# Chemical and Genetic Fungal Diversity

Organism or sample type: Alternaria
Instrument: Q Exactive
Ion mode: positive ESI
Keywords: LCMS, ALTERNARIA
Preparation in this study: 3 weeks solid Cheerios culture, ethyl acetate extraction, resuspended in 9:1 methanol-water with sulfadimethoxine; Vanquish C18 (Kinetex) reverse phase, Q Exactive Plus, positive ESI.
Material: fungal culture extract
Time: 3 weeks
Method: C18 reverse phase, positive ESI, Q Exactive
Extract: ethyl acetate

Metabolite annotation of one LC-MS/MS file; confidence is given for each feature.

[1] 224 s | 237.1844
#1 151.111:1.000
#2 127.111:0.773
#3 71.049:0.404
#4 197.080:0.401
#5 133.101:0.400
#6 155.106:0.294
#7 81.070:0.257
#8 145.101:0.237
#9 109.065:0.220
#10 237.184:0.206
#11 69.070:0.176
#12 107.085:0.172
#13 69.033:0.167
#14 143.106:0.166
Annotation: Ion formula C15H25O2+; adduct and structure open.
Peak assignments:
  237.184 precursor
  155.106 C9H15O2+ loss of C6H10
  151.111 C10H15O+ loss of C5H10O
  143.106 C8H15O2+ loss of C7H10
  133.101 C10H13+
  127.111 C8H15O+
  109.065 C7H9O+
  107.085 C8H11+
  81.070 C6H9+
  71.049 C4H7O+
  69.070 C5H9+
  69.033 C4H5O+

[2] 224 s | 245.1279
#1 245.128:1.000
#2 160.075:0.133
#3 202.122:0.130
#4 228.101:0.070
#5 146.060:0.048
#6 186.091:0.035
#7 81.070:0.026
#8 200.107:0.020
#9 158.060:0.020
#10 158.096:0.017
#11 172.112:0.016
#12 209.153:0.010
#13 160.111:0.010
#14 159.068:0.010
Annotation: Ion formula C14H17N2O2+; adduct and structure open.
Peak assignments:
  245.128 precursor
  228.101 C14H14NO2+ loss of NH3
  202.122 C13H16NO+ loss of HNCO
  200.107 C13H14NO+ loss of CH3NO
  186.091 C12H12NO+ loss of C2H5NO
  172.112 C12H14N+ loss of C2H3NO2
  160.111 C11H14N+ loss of C3H3NO2
  160.075 C10H10NO+ loss of C4H7NO
  158.096 C11H12N+ loss of C3H5NO2
  158.060 C10H8NO+ loss of C4H9NO
  146.060 C9H8NO+ loss of C5H9NO
  81.070 C6H9+

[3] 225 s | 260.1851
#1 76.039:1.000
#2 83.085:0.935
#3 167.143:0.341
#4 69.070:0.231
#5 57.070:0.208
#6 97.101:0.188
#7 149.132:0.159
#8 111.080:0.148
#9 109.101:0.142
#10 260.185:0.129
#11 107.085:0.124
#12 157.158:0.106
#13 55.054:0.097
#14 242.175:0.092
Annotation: Ion formula C13H26NO4+; adduct and structure open. Class: Carboxylic acids and derivatives.
Peak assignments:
  260.185 precursor
  242.175 C13H24NO3+ loss of H2O
  167.143 C11H19O+ loss of C2H7NO3
  157.158 C10H21O+
  149.132 C11H17+
  111.080 C7H11O+
  109.101 C8H13+
  107.085 C8H11+
  97.101 C7H13+
  83.085 C6H11+
  76.039 C2H6NO2+
  69.070 C5H9+
  57.070 C4H9+
  55.054 C4H7+

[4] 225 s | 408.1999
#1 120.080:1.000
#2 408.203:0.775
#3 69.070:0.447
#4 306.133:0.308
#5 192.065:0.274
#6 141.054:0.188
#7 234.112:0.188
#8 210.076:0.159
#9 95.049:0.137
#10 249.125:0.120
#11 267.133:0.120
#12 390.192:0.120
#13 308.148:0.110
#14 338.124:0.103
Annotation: Formula C21H29NO7 ([M+H]+), rings plus double bonds: 8. No structure assigned.
Peak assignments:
  408.203 precursor
  390.192 C21H28NO6+ loss of H2O
  338.124 C16H20NO7+ loss of C5H10
  308.148 C16H22NO5+
  306.133 C16H20NO5+
  234.112 C13H16NO3+
  210.076 C10H12NO4+
  192.065 C10H10NO3+
  141.054 C7H9O3+
  120.080 C8H10N+
  95.049 C6H7O+
  69.070 C5H9+

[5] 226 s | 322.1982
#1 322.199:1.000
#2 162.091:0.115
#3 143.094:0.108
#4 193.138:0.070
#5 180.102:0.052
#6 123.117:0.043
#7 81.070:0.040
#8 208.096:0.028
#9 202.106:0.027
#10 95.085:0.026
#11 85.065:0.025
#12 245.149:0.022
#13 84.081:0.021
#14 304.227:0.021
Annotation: Ion formula C16H29NNaO4+; adduct and structure open. Another ion of the same compound would help confirm this.
Peak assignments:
  322.199 precursor
  202.106 C9H16NO4+
  180.102 C10H14NO2+
  162.091 C10H12NO+
  95.085 C7H11+
  85.065 C5H9O+
  84.081 C5H10N+
  81.070 C6H9+

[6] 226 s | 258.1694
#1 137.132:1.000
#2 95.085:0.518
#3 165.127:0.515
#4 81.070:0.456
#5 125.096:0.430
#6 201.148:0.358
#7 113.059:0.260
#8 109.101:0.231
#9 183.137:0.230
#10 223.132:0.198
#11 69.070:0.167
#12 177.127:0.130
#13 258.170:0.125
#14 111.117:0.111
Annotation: Ion formula C13H24NO4+; adduct and structure open.
Peak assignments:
  258.170 precursor
  223.132 C13H19O3+ loss of H2O + NH3
  201.148 C11H21O3+ loss of C2H3NO
  183.137 C11H19O2+ loss of C2H5NO2
  177.127 C12H17O+ loss of CH7NO3
  165.127 C11H17O+ loss of C2H7NO3
  137.132 C10H17+
  125.096 C8H13O+
  113.059 C6H9O2+
  111.117 C8H15+
  109.101 C8H13+
  95.085 C7H11+
  81.070 C6H9+
  69.070 C5H9+

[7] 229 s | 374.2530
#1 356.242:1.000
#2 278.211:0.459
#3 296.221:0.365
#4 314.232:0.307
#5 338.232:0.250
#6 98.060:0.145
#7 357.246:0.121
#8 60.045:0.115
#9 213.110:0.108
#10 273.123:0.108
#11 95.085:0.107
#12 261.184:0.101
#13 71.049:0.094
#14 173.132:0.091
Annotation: C19H36NO6+; most likely C19H35NO6 as [M+H]+. No structure assigned.
Peak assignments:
  356.242 C19H34NO5+ loss of H2O
  338.232 C19H32NO4+ loss of 2 H2O
  314.232 C17H32NO4+ loss of C2H4O2
  296.221 C17H30NO3+ loss of C2H6O3
  278.211 C17H28NO2+ loss of C2H8O4
  261.184 C17H25O2+
  173.132 C13H17+
  98.060 C5H8NO+
  95.085 C7H11+
  71.049 C4H7O+
  60.045 C2H6NO+

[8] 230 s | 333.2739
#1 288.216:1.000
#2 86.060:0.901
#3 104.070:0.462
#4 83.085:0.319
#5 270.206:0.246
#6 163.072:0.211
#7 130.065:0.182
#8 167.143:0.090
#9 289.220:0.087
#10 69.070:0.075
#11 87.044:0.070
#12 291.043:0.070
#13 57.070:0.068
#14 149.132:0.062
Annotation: Ion formula probably C17H37N2O4+. Class: Carboxylic acids and derivatives.
Peak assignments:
  288.216 C15H30NO4+ loss of C2H7N
  270.206 C15H28NO3+ loss of C2H9NO
  167.143 C11H19O+
  149.132 C11H17+
  130.065 C9H8N+
  104.070 C4H10NO2+
  87.044 C4H7O2+
  86.060 C4H8NO+
  83.085 C6H11+
  69.070 C5H9+
  57.070 C4H9+
